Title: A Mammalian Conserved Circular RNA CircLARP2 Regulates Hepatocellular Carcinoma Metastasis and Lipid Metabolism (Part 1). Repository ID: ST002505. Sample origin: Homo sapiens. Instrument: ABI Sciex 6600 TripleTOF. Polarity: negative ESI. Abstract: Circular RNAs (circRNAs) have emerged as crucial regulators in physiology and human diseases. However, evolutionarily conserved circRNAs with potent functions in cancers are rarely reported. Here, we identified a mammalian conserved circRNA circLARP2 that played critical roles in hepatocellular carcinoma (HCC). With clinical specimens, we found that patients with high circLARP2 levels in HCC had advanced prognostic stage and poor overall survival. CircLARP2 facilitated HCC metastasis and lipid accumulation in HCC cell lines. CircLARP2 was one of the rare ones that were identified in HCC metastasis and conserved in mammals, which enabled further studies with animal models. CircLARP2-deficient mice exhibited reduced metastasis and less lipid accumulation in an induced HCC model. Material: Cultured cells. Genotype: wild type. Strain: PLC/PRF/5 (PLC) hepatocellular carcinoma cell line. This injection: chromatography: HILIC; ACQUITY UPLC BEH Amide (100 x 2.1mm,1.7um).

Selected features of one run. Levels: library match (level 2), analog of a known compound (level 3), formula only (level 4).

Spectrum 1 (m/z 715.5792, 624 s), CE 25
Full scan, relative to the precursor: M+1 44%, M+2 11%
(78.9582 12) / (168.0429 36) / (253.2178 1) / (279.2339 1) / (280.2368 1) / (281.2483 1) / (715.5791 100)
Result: Ion C40H80N2O6P-, likely [M-H]- of C40H81N2O6P; structure open.
Annotated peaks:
  m/z 715.5791 C40H80N2O6P- precursor
  m/z 168.0429 C4H11NO4P-

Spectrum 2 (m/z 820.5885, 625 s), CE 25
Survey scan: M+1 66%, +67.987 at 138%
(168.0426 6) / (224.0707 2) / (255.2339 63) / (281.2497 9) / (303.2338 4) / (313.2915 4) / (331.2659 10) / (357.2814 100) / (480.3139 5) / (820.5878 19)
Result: [M-H]- of PE 42:5, C47H84NO8P.
Annotated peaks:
  m/z 820.5878 C47H83NO8P- precursor
  m/z 357.2814 C24H37O2-
  m/z 331.2659 C22H35O2-
  m/z 303.2338 C20H31O2-
  m/z 281.2497 C18H33O2-
  m/z 255.2339 C16H31O2-

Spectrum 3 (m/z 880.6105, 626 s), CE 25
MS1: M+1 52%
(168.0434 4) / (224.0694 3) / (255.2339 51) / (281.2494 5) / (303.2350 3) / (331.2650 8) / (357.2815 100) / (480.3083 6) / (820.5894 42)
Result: Fragments are those of a phosphatidylcholine. Mass fits PC 16:0_24:5, C48H86NO8P, as [M+HCOO]-.
Annotated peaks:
  m/z 820.5894 C47H83NO8P- (C2H4O2 lost)
  m/z 357.2815 C24H37O2-
  m/z 331.2650 C22H35O2-
  m/z 281.2494 C18H33O2-
  m/z 255.2339 C16H31O2-

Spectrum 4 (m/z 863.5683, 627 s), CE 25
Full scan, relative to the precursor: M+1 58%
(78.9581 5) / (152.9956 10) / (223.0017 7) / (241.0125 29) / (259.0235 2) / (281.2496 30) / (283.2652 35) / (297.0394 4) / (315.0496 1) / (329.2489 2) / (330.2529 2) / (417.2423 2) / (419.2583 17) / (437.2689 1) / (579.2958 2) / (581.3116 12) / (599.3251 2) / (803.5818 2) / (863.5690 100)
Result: PI 18:0_18:1, C45H85O13P, [M-H]-; phosphatidylinositol by its class-specific fragments. Chain lengths come from the fragments; sn-positions and double-bond positions are open.
Annotated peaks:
  m/z 863.5690 C45H84O13P- precursor
  m/z 581.3116 C27H50O11P-
  m/z 579.2958 C27H48O11P-
  m/z 419.2583 C21H40O6P-
  m/z 417.2423 C21H38O6P-
  m/z 329.2489 C22H33O2-
  m/z 297.0394 C9H14O9P-
  m/z 283.2652 C18H35O2-
  m/z 281.2496 C18H33O2-
  m/z 259.0235 C6H12O9P-
  m/z 241.0125 C6H10O8P-
  m/z 223.0017 C6H8O7P-
  m/z 152.9956 C3H6O5P-

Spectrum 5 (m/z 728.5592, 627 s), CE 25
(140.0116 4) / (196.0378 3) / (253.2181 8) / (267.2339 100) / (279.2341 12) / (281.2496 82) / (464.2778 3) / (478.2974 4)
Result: Ion C41H79NO7P-, likely [M-H]- of C41H80NO7P; structure open. Class: Glycerophospholipids.
Annotated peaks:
  m/z 281.2496 C18H33O2-
  m/z 279.2341 C18H31O2-
  m/z 267.2339 C17H31O2-
  m/z 253.2181 C16H29O2-

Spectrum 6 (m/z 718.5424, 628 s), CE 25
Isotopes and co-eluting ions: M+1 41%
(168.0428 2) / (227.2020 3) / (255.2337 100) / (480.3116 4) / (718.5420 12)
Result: The ion is C39H77NO8P-. Class: Glycerophospholipids.
Annotated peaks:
  m/z 718.5420 C39H77NO8P- precursor
  m/z 255.2337 C16H31O2-

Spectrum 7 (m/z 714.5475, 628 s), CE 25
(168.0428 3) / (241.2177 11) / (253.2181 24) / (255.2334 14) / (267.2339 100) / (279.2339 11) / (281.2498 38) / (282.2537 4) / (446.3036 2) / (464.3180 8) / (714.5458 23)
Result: Ion C40H77NO7P-, likely [M-H]- of C40H78NO7P; structure open. Class: Glycerophospholipids.
Annotated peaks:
  m/z 714.5458 C40H77NO7P- precursor
  m/z 281.2498 C18H33O2-
  m/z 279.2339 C18H31O2-
  m/z 267.2339 C17H31O2-
  m/z 255.2334 C16H31O2-
  m/z 253.2181 C16H29O2-
  m/z 241.2177 C15H29O2-

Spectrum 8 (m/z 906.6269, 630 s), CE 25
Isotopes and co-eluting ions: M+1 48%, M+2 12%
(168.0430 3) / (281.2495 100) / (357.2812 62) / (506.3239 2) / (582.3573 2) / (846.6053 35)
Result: Head-group and chain ions give phosphatidylcholine: PC 18:1_24:5, C50H88NO8P, [M+HCOO]-.
Annotated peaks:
  m/z 846.6053 C49H85NO8P- (C2H4O2 lost)
  m/z 357.2812 C24H37O2-
  m/z 281.2495 C18H33O2-

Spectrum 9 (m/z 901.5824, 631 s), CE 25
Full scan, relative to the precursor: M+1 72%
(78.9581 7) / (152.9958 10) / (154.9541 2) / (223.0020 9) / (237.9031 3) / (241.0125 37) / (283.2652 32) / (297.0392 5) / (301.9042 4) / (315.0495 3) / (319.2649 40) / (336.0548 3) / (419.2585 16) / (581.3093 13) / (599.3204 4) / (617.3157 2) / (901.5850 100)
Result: [M-H]- of PI 18:0_21:3, C48H87O13P (rule-based lipid annotation).
Annotated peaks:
  m/z 901.5850 C48H86O13P- precursor
  m/z 599.3204 C27H52O12P-
  m/z 419.2585 C21H40O6P-
  m/z 319.2649 C21H35O2-
  m/z 315.0495 C9H16O10P-
  m/z 297.0392 C9H14O9P-
  m/z 283.2652 C18H35O2-
  m/z 241.0125 C6H10O8P-
  m/z 223.0020 C6H8O7P-
  m/z 152.9958 C3H6O5P-

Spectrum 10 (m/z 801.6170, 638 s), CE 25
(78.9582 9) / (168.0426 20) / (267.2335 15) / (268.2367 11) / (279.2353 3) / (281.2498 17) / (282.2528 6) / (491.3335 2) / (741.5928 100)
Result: Level 3: SM 38:2;O2 | C43H85N2O6P | [M+HCOO]-.
Annotated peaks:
  m/z 741.5928 C42H82N2O6P- (C2H4O2 lost)
  m/z 281.2498 C18H33O2-
  m/z 267.2335 C17H31O2-
  m/z 168.0426 C8H8O4-•

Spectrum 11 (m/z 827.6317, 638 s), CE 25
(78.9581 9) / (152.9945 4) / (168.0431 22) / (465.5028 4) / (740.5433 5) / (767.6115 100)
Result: [M+HCOO]- of SM 40:3;O2, C45H87N2O6P (rule-based lipid annotation).
Annotated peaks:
  m/z 767.6115 C44H84N2O6P- (C2H4O2 lost)
  m/z 168.0431 C4H11NO4P-

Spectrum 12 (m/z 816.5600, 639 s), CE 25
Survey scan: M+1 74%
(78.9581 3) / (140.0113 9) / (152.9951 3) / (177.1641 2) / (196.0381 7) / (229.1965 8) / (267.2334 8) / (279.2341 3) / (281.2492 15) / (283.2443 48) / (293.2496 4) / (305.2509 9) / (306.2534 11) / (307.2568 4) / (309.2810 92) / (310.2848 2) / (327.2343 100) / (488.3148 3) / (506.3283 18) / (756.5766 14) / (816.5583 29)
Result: Lipid: PE 20:1_22:6 (C47H80NO8P, [M-H]-).
Annotated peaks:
  m/z 816.5583 C47H79NO8P- precursor
  m/z 327.2343 C22H31O2-
  m/z 309.2810 C20H37O2-
  m/z 293.2496 C19H33O2-
  m/z 283.2443 C21H31-
  m/z 281.2492 C18H33O2-
  m/z 267.2334 C17H31O2-
  m/z 229.1965 C17H25-
  m/z 196.0381 C5H11NO5P-
  m/z 140.0113 C2H7NO4P-

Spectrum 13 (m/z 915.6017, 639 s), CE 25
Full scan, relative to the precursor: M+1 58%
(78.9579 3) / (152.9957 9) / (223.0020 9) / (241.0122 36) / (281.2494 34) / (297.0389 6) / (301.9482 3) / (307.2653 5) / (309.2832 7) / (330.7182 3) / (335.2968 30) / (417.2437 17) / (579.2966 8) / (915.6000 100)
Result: Lipid: PI 18:1_22:2 (C49H89O13P, [M-H]-). Chain lengths come from the fragments; sn-positions and double-bond positions are open.
Annotated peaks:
  m/z 915.6000 C49H88O13P- precursor
  m/z 579.2966 C27H48O11P-
  m/z 335.2968 C22H39O2-
  m/z 307.2653 C20H35O2-
  m/z 297.0389 C9H14O9P-
  m/z 281.2494 C18H33O2-
  m/z 241.0122 C6H10O8P-
  m/z 223.0020 C6H8O7P-
  m/z 152.9957 C3H6O5P-

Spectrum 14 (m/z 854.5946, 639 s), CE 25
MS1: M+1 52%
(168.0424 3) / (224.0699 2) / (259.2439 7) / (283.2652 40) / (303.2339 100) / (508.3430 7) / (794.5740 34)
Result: PC 18:0_20:4, C46H84NO8P, [M+HCOO]-; phosphatidylcholine by its class-specific fragments.
Annotated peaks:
  m/z 794.5740 C45H81NO8P- (C2H4O2 lost)
  m/z 508.3430 C25H51NO7P-
  m/z 303.2339 C20H31O2-
  m/z 283.2652 C18H35O2-
  m/z 259.2439 C19H31-

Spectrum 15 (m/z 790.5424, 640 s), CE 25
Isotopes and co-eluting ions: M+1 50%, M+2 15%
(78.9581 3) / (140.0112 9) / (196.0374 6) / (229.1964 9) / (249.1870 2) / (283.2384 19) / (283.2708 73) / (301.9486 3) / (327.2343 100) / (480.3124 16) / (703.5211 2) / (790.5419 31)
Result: Ion C45H77NO8P-, likely [M-H]- of C45H78NO8P; structure open. Class: Glycerophospholipids.
Annotated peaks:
  m/z 790.5419 C45H77NO8P- precursor
  m/z 327.2343 C22H31O2-
  m/z 229.1964 C17H25-

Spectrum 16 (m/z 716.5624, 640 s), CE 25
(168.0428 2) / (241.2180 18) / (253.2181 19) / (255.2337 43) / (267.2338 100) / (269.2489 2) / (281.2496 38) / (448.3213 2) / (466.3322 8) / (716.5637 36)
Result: The ion is C40H79NO7P-.
Annotated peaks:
  m/z 716.5637 C40H79NO7P- precursor
  m/z 466.3322 C23H49NO6P-
  m/z 281.2496 C18H33O2-
  m/z 267.2338 C17H31O2-
  m/z 255.2337 C16H31O2-
  m/z 253.2181 C16H29O2-
  m/z 241.2180 C15H29O2-

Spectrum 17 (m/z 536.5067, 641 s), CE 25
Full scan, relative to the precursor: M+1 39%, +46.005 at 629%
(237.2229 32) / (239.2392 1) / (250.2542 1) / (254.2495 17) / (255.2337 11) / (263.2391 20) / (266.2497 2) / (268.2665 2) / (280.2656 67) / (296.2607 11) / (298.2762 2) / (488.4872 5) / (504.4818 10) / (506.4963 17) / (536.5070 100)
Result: Lipid Cer 34:1;O2 (C34H67NO3, [M-H]-), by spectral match.
Annotated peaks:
  m/z 536.5070 C34H66NO3- precursor
  m/z 506.4963 C33H64NO2- (CH2O lost)
  m/z 504.4818 C33H62NO2- (CH4O lost)
  m/z 296.2607 C18H34NO2-
  m/z 280.2656 C18H34NO-
  m/z 263.2391 C18H31O-
  m/z 255.2337 C16H31O2-
  m/z 254.2495 C16H32NO-
  m/z 237.2229 C16H29O-

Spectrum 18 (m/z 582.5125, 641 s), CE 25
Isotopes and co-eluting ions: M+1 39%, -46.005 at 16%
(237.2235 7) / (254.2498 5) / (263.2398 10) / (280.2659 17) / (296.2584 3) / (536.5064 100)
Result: The ion is C35H68NO5-. Class: Sphingolipids.
Annotated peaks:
  m/z 536.5064 C34H66NO3- (CH2O2 lost)
  m/z 280.2659 C18H34NO-
  m/z 263.2398 C18H31O-
  m/z 254.2498 C16H32NO-
  m/z 237.2235 C16H29O-

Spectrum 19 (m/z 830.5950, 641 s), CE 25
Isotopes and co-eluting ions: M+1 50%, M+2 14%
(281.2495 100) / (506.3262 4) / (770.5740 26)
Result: phosphatidylcholine; PC 18:1_18:1; C44H84NO8P; [M+HCOO]-.
Annotated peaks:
  m/z 770.5740 C43H81NO8P- (C2H4O2 lost)
  m/z 281.2495 C18H33O2-

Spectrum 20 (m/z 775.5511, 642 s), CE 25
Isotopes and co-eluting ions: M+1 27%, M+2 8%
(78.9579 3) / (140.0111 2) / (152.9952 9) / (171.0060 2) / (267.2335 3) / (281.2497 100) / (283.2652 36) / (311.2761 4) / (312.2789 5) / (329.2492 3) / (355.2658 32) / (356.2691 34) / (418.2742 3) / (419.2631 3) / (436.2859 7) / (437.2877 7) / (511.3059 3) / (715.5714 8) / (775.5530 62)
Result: PG 18:0_18:1, C42H81O10P, [M-H]-; phosphatidylglycerol (or its isomer BMP) by its class-specific fragments. Chain lengths come from the fragments; sn-positions and double-bond positions are open.
Annotated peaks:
  m/z 775.5530 C42H80O10P- precursor
  m/z 355.2658 C24H35O2-
  m/z 311.2761 C23H35-
  m/z 283.2652 C18H35O2-
  m/z 281.2497 C18H33O2-
